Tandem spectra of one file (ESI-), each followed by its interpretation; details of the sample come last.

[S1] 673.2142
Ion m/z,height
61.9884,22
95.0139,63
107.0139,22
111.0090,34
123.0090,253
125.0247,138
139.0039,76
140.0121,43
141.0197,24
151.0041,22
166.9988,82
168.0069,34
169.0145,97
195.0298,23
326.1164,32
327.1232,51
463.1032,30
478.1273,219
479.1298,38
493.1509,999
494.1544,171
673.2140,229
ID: Ion C33H37O15-, likely [M-H]- of C33H38O15; structure open. CE 27.5.
Peaks:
  95.0139 C5H3O2-
  125.0247 C6H5O3-
  169.0145 C7H5O5-
  478.1273 C26H22O9-•
  493.1509 C27H25O9-
  673.2140 C33H37O15- precursor

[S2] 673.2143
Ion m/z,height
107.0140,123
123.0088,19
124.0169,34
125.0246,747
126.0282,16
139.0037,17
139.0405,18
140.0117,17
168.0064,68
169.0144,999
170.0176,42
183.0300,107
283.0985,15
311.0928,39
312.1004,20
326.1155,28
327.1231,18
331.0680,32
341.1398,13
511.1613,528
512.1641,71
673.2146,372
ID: Ion C33H37O15-, likely [M-H]- of C33H38O15; structure open. CE 27.5.
Peaks:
  125.0246 C6H5O3-
  169.0144 C7H5O5-
  183.0300 C8H7O5-
  511.1613 C27H27O10-
  673.2146 C33H37O15- precursor

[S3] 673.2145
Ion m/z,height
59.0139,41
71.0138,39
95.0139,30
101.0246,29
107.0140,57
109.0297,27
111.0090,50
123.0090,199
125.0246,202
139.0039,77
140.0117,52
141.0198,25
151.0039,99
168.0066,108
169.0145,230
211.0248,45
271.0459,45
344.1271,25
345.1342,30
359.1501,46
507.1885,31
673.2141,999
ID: Ion C33H37O15-, likely [M-H]- of C33H38O15; structure open. CE 27.5.
Peaks:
  59.0139 C2H3O2-
  71.0138 C3H3O2-
  95.0139 C5H3O2-
  101.0246 C4H5O3-
  109.0297 C6H5O2-
  111.0090 C5H3O3-
  125.0246 C6H5O3-
  140.0117 C6H4O4-•
  141.0198 C6H5O4-
  168.0066 C7H4O5-•
  169.0145 C7H5O5-
  211.0248 C9H7O6-
  271.0459 C11H11O8-
  344.1271 C19H20O6-•
  345.1342 C19H21O6-
  359.1501 C20H23O6-
  507.1885 C25H31O11-
  673.2141 C33H37O15- precursor

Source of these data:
Organism listed for the study: Persicaria chinensis
Instrument: Q Exactive
Project: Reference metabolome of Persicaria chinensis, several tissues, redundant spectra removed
